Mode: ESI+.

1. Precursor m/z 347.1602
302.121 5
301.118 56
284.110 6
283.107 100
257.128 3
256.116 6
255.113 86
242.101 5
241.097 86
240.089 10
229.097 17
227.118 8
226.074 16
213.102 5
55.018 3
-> Likely formula C18H22N2O5 ([M+H]+, ion C18H23N2O5+). tR 232 s.
Peak formulas, by exact mass: 213.102: C13H13N2O+ (C5H10O4 lost); 226.074: C13H10N2O2+•; 227.118: C14H15N2O+ (C4H8O4 lost); 229.097: C13H13N2O2+ (C5H10O3 lost); 241.097: C14H13N2O2+ (C4H10O3 lost); 255.113: C15H15N2O2+ (C3H8O3 lost); 283.107: C16H15N2O3+ (C2H8O2 lost); 301.118: C16H17N2O4+ (C2H6O lost)

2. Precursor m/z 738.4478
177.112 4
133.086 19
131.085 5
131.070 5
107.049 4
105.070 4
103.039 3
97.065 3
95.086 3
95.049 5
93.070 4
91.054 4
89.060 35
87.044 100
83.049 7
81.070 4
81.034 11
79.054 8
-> Likely formula C32H64O17 ([M+NH4]+, ion C32H68NO17+). tR 215 s.
Possible structures for C32H64O17 [M+NH4]+ (probability): CC(=O)OCCOCCOCCOCCOCCOCCOCCOCCOCCOCCOCCOCCOCCOCCOCCO 44%; not listed 56%
Peak formulas, by exact mass: 79.054: C6H7+; 81.034: C5H5O+; 81.070: C6H9+; 83.049: C5H7O+; 87.044: C4H7O2+; 89.060: C4H9O2+; 95.049: C6H7O+; 131.070: C6H11O3+; 131.085: C10H11+

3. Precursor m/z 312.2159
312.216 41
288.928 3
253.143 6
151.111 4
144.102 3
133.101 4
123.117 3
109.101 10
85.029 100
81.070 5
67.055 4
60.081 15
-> [M+H]+ of CAR 10:2, C17H29NO4 (rule-based lipid annotation). tR 199 s.
Peak formulas, by exact mass: 60.081: C3H10N+; 81.070: C6H9+; 85.029: C4H5O2+; 109.101: C8H13+; 253.143: C14H21O4+ (C3H9N lost); 312.216: precursor

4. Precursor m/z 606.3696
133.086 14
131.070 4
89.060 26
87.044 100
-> Likely formula C26H52O14 ([M+NH4]+, ion C26H56NO14+). Class: Carboxylic acids and derivatives. tR 201 s.
Possible structures for C26H52O14 [M+NH4]+ (probability): CC(=O)OCCOCCOCCOCCOCCOCCOCCOCCOCCOCCOCCOCCO (in silico) 23%; not listed 77%
Peak formulas, by exact mass: 87.044: C4H7O2+; 89.060: C4H9O2+

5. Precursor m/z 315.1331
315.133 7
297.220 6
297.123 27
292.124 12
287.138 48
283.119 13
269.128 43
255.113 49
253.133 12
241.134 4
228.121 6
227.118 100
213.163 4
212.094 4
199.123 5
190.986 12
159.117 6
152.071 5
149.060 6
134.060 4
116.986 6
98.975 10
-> Likely formula C17H18N2O4 ([M+H]+, ion C17H19N2O4+). tR 228 s.
Possible structures for C17H18N2O4 [M+H]+ (probability): C=CC1=C(C)C(=O)NC1=Cc1[nH]c(C=O)c(CCC(=O)O)c1C 18%; C=CC1=C(C)C(=Cc2[nH]c(C=O)c(CCC(=O)O)c2C)NC1=O 6%; not listed 76%
Peak formulas, by exact mass: 134.060: C8H8NO+ (C9H11NO3 lost); 149.060: C9H9O2+ (C8H10N2O2 lost); 152.071: C8H10NO2+ (C9H9NO2 lost); 159.117: C12H15+ (C5H4N2O4 lost); 199.123: C13H15N2+ (C4H4O4 lost); 227.118: C14H15N2O+ (C3H4O3 lost); 241.134: C15H17N2O+ (C2H2O3 lost); 253.133: C16H17N2O+ (CH2O3 lost); 255.113: C15H15N2O2+ (C2H4O2 lost); 269.128: C16H17N2O2+ (CH2O2 lost); 287.138: C16H19N2O3+ (CO lost); 297.123: C17H17N2O3+ (H2O lost); 315.133: precursor

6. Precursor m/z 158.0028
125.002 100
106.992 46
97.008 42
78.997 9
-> Unknown. tR 225 s.

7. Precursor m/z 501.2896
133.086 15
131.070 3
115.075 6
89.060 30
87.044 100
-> The ion is C22H45O12+. tR 192 s.
Peak formulas, by exact mass: 87.044: C4H7O2+; 89.060: C4H9O2+; 115.075: C6H11O2+

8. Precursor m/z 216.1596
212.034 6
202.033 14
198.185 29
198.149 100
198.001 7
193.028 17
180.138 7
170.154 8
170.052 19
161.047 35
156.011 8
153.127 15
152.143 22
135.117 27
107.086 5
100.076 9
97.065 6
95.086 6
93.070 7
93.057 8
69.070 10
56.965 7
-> Likely formula C11H21NO3 ([M+H]+, ion C11H22NO3+). tR 214 s.
Possible structures for C11H21NO3 [M+H]+ (probability): 11-amino-11-oxoundecanoic acid, NC(=O)CCCCCCCCCC(=O)O (in silico) 12%; not listed 88%
Peak formulas, by exact mass: 69.070: C5H9+ (C6H13NO3 lost); 93.070: C7H9+ (C4H13NO3 lost); 95.086: C7H11+ (C4H11NO3 lost); 97.065: C6H9O+ (C5H13NO2 lost); 100.076: C5H10NO+ (C6H12O2 lost); 107.086: C8H11+ (C3H11NO3 lost); 135.117: C10H15+ (CH7NO3 lost); 152.143: C10H18N+ (CH2O2 + H2O lost); 153.127: C10H17O+ (CH5NO2 lost); 170.154: C10H20NO+ (CH2O2 lost); 180.138: C11H18NO+ (2 H2O lost); 198.149: C11H20NO2+ (H2O lost)

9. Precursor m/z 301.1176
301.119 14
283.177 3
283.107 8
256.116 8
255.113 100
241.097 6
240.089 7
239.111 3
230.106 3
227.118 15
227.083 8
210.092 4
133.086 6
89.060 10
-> Likely formula C16H16N2O4 ([M+H]+, ion C16H17N2O4+). tR 225 s.
Peak formulas, by exact mass: 210.092: C14H12NO+ (C2H5NO3 lost); 227.083: C13H11N2O2+ (C3H6O2 lost); 227.118: C14H15N2O+ (C2H2O3 lost); 241.097: C14H13N2O2+ (C2H4O2 lost); 255.113: C15H15N2O2+ (CH2O2 lost); 283.107: C16H15N2O3+ (H2O lost); 301.119: precursor

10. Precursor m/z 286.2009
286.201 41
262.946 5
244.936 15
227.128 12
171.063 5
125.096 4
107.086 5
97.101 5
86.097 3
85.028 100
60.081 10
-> Fragments are those of a acylcarnitine. Mass fits CAR 8:1, C15H27NO4, as [M+H]+. tR 213 s.
Peak formulas, by exact mass: 60.081: C3H10N+; 85.028: C4H5O2+; 97.101: C7H13+ (C8H15NO4 lost); 107.086: C8H11+ (C7H17NO4 lost); 227.128: C12H19O4+ (C3H9N lost); 286.201: precursor

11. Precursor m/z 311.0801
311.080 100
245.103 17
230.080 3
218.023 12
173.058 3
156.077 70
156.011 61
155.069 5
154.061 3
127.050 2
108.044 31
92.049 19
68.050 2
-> Putatively Sulfadimethoxine (C12H14N4O4S, [M+H]+): COc1cc(NS(=O)(=O)c2ccc(N)cc2)nc(OC)n1 Ambiguous: Sulfadoxine (COc1ncnc(NS(=O)(=O)c2ccc(N)cc2)c1OC) fits too. tR 216 s.
Peak formulas, by exact mass: 92.049: C6H6N+; 108.044: C6H6NO+; 127.050: C5H7N2O2+ (C7H8N2O2S lost); 154.061: C6H8N3O2+ (C6H7NO2S lost); 156.011: C6H6NO2S+ (C6H9N3O2 lost); 156.077: C6H10N3O2+ (C6H5NO2S lost); 218.023: C6H8N3O4S+ (C6H7N lost); 245.103: C12H13N4O2+ (H2O2S lost); 311.080: precursor

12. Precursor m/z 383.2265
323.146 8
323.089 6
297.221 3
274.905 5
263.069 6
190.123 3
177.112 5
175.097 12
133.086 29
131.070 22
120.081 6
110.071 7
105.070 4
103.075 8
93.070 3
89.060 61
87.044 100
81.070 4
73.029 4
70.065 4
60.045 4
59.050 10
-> Likely formula C17H34O9 ([M+H]+, ion C17H35O9+). tR 207 s.
Possible structures for C17H34O9 [M+H]+ (probability): COCCOCCOCCOCCOCCOCCOCCC(=O)OC 13%; 2-methoxy-1,4,7,10,13,16,19,22-octaoxacyclotetracosane, COC1COCCOCCOCCOCCOCCOCCOCCO1 6%; not listed 81%
Peak formulas, by exact mass: 59.050: C3H7O+; 81.070: C6H9+; 87.044: C4H7O2+; 89.060: C4H9O2+; 103.075: C5H11O2+; 105.070: C8H9+; 131.070: C6H11O3+; 175.097: C8H15O4+; 177.112: C8H17O4+

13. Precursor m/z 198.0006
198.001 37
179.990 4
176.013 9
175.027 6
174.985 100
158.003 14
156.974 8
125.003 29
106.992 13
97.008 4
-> No confident match or formula. tR 222 s.

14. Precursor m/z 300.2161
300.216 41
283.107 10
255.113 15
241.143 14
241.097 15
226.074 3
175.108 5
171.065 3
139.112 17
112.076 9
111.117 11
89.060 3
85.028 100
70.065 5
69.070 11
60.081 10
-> Fragments are those of a acylcarnitine. Mass fits CAR 9:1, C16H29NO4, as [M+H]+. tR 232 s.
Peak formulas, by exact mass: 60.081: C3H10N+; 69.070: C5H9+; 70.065: C4H8N+; 85.028: C4H5O2+; 111.117: C8H15+ (C8H15NO4 lost); 112.076: C6H10NO+ (C10H20O3 lost); 139.112: C9H15O+ (C7H15NO3 lost); 241.143: C13H21O4+ (C3H9N lost); 300.216: precursor

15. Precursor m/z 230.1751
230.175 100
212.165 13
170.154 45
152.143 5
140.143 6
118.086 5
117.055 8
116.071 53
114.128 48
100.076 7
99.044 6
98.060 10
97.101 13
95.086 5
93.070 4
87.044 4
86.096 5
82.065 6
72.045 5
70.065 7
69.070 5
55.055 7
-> The ion is C12H24NO3+. tR 224 s.
Peak formulas, by exact mass: 55.055: C4H7+ (C8H17NO3 lost); 69.070: C5H9+ (C7H15NO3 lost); 70.065: C4H8N+ (C8H16O3 lost); 72.045: C3H6NO+ (C9H18O2 lost); 82.065: C5H8N+ (C7H16O3 lost); 86.096: C5H12N+ (C7H12O3 lost); 87.044: C4H7O2+ (C8H17NO lost); 93.070: C7H9+ (C5H15NO3 lost); 95.086: C7H11+ (C5H13NO3 lost); 97.101: C7H13+ (C5H11NO3 lost); 98.060: C5H8NO+ (C7H16O2 lost); 99.044: C5H7O2+ (C7H17NO lost); 100.076: C5H10NO+ (C7H14O2 lost); 114.128: C7H16N+ (C5H8O3 lost); 116.071: C5H10NO2+ (C7H14O lost); 117.055: C5H9O3+ (C7H15N lost); 118.086: C5H12NO2+ (C7H12O lost); 140.143: C9H18N+ (C3H6O3 lost); 152.143: C10H18N+ (C2H6O3 lost); 170.154: C10H20NO+ (C2H4O2 lost); 212.165: C12H22NO2+ (H2O lost); 230.175: precursor

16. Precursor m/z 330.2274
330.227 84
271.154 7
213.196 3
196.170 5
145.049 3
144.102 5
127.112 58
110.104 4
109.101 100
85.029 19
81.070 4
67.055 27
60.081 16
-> Likely formula C17H31NO5 ([M+H]+, ion C17H32NO5+). tR 220 s.
Peak formulas, by exact mass: 60.081: C3H10N+; 67.055: C5H7+; 85.029: C4H5O2+; 109.101: C8H13+; 127.112: C8H15O+; 144.102: C7H14NO2+ (C10H18O3 lost); 196.170: C12H22NO+ (C5H10O4 lost); 271.154: C14H23O5+ (C3H9N lost); 330.227: precursor

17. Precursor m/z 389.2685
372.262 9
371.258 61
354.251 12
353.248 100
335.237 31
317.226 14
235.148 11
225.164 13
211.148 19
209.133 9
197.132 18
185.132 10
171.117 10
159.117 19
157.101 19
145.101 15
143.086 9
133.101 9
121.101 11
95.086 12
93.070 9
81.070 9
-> The ion is C24H37O4+. tR 238 s.
Peak formulas, by exact mass: 81.070: C6H9+; 93.070: C7H9+; 95.086: C7H11+; 121.101: C9H13+; 143.086: C11H11+; 145.101: C11H13+; 157.101: C12H13+; 159.117: C12H15+; 171.117: C13H15+; 185.132: C14H17+; 197.132: C15H17+ (C9H20O4 lost); 209.133: C16H17+ (C8H20O4 lost); 211.148: C16H19+ (C8H18O4 lost); 225.164: C17H21+ (C7H16O4 lost); 317.226: C24H29+ (H8O4 lost); 335.237: C24H31O+ (3 H2O lost); 353.248: C24H33O2+ (2 H2O lost); 371.258: C24H35O3+ (H2O lost)

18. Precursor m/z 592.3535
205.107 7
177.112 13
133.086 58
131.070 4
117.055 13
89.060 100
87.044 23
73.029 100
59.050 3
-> Likely formula C25H50O14 ([M+NH4]+, ion C25H54NO14+). Class: Carboxylic acids and derivatives. tR 196 s.
Possible structures for C25H50O14 [M+NH4]+ (probability): O=COCCOCCOCCOCCOCCOCCOCCOCCOCCOCCOCCOCCO (in silico) 19%; COC(=O)COCCOCCOCCOCCOCCOCCOCCOCCOCCOCCOCCO 5%; O=C(O)CCOCCOCCOCCOCCOCCOCCOCCOCCOCCOCCOCCO 4%; not listed 72%
Peak formulas, by exact mass: 73.029: C3H5O2+; 87.044: C4H7O2+; 89.060: C4H9O2+; 117.055: C5H9O3+; 177.112: C8H17O4+; 205.107: C9H17O5+

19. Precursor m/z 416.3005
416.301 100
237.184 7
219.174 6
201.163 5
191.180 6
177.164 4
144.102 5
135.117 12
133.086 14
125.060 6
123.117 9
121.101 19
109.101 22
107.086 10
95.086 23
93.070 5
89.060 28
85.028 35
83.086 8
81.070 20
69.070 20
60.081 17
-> Level 3: CAR 15:1;O2 | C22H41NO6 | [M+H]+. tR 232 s.
Peak formulas, by exact mass: 60.081: C3H10N+; 69.070: C5H9+; 81.070: C6H9+; 83.086: C6H11+; 85.028: C4H5O2+; 93.070: C7H9+; 95.086: C7H11+; 107.086: C8H11+; 109.101: C8H13+; 121.101: C9H13+; 123.117: C9H15+; 125.060: C7H9O2+; 135.117: C10H15+; 144.102: C7H14NO2+; 177.164: C13H21+; 191.180: C14H23+; 201.163: C15H21+; 219.174: C15H23O+ (C7H19NO5 lost); 237.184: C15H25O2+ (C7H17NO4 lost); 416.301: precursor

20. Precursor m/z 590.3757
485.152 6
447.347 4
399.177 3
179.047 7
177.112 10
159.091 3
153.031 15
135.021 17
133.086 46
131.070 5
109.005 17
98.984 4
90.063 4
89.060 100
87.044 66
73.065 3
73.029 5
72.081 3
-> Likely formula C26H52O13 ([M+NH4]+, ion C26H56NO13+). tR 198 s.
Possible structures (probability): CC(C)(C)OC(=O)COCCOCCOCCOCCOCCOCCOCCOCCOCCOCCO as [M+NH4]+ 19%; NCCOCCOCCOCCOCCOCCOCCOCCOCCOCCOCCOCCOCCO as [M+H]+ 7%; CCOCCOCCOCCOCCOCCOCCOCCOCCOCCOCCOCCC(=O)OC as [M+NH4]+ 5%; OCCOCCOCCOCCOCCOCCNCCOCCOCCOCCOCCOCCOCCO as [M+H]+ 4%; C1COCCOCCOCCOCCOCCOCCOCCOCCOCCOCCOCCOCCO1 as [M+NH4]+ 4%; not listed 61%
Peak formulas, by exact mass: 73.029: C3H5O2+; 87.044: C4H7O2+; 89.060: C4H9O2+; 131.070: C6H11O3+; 177.112: C8H17O4+

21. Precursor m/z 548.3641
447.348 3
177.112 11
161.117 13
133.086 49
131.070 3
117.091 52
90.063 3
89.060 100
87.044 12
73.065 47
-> Likely formula C24H50O12 ([M+NH4]+, ion C24H54NO12+). tR 202 s.
Possible structures for C24H50O12 [M+NH4]+ (probability): CCOCCOCCOCCOCCOCCOCCOCCOCCOCCOCCOCCO (in silico) 20%; CCC(O)COCCOCCOCCOCCOCCOCCOCCOCCOCCOCCO 3%; not listed 77%
Peak formulas, by exact mass: 73.065: C4H9O+; 87.044: C4H7O2+; 89.060: C4H9O2+; 117.091: C6H13O2+; 161.117: C8H17O3+; 177.112: C8H17O4+

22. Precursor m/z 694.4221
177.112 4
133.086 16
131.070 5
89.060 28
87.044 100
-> Likely formula C30H60O16 ([M+NH4]+, ion C30H64NO16+). Class: Organooxygen compounds. tR 210 s.
Possible structures for C30H60O16 [M+NH4]+ (probability): CC(=O)OCCOCCOCCOCCOCCOCCOCCOCCOCCOCCOCCOCCOCCOCCO (in silico) 18%; not listed 82%
Peak formulas, by exact mass: 87.044: C4H7O2+; 89.060: C4H9O2+; 131.070: C6H11O3+

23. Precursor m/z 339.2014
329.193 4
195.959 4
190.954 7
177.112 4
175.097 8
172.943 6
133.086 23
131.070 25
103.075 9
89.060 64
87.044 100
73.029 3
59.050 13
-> Likely formula C15H30O8 ([M+H]+, ion C15H31O8+). tR 199 s.
Possible structures for C15H30O8 [M+H]+ (probability): COCCOCCOCCOCCOCCOCCC(=O)OC 32%; not listed 68%
Peak formulas, by exact mass: 59.050: C3H7O+; 87.044: C4H7O2+; 89.060: C4H9O2+; 103.075: C5H11O2+; 131.070: C6H11O3+; 175.097: C8H15O4+ (C7H16O4 lost); 177.112: C8H17O4+ (C7H14O4 lost)

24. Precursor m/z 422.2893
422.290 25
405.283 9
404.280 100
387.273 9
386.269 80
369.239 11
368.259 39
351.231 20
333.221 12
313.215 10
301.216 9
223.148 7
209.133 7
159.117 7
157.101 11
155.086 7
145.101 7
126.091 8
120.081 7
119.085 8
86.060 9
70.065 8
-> Tentative composition C24H40NO5+. This ion alone may not settle the call. tR 235 s.
Peak formulas, by exact mass: 119.085: C9H11+; 145.101: C11H13+; 155.086: C12H11+; 157.101: C12H13+; 159.117: C12H15+; 209.133: C16H17+; 223.148: C17H19+ (C7H21NO5 lost); 301.216: C20H29O2+ (C4H11NO3 lost); 313.215: C21H29O2+ (C3H11NO3 lost); 333.221: C24H29O+ (H11NO4 lost); 351.231: C24H31O2+ (H9NO3 lost); 368.259: C24H34NO2+ (3 H2O lost); 386.269: C24H36NO3+ (2 H2O lost); 404.280: C24H38NO4+ (H2O lost); 422.290: precursor

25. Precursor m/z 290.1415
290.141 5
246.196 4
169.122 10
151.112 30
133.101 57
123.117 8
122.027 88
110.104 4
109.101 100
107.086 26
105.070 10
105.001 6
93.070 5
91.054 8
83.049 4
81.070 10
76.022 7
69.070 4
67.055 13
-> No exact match. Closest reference: 3-hydroxydecanoyl cysteine, CCCCCCCC(O)CC(=O)NC(CS)C(=O)O ([M+H]+ 292.1577), shifted by -2.0157 (-H2). Ion C13H24NO4S+, neutral C13H23NO4S. The scaffold is a hypothesis. tR 214 s.
Peak formulas, by exact mass: 67.055: C5H7+; 69.070: C5H9+; 76.022: C2H6NS+; 81.070: C6H9+; 83.049: C5H7O+; 91.054: C7H7+ (C6H17NO4S lost); 93.070: C7H9+ (C6H15NO4S lost); 105.001: C3H5O2S+ (C10H19NO2 lost); 105.070: C8H9+ (C5H15NO4S lost); 107.086: C8H11+ (C5H13NO4S lost); 109.101: C8H13+ (C5H11NO4S lost); 122.027: C3H8NO2S+ (C10H16O2 lost); 123.117: C9H15+ (C4H9NO4S lost); 151.112: C10H15O+ (C3H9NO3S lost); 290.141: precursor

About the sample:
Organism: Homo sapiens
MS platform: Q Exactive
Study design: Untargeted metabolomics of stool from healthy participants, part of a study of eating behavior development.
Clinical group: healthy
Extract: ethanol-water (9:1)
Method: C18 RP-UHPLC, Q Exactive, positive mode
Material: stool
Dataset: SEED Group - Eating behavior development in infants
Keywords: Metabolomics
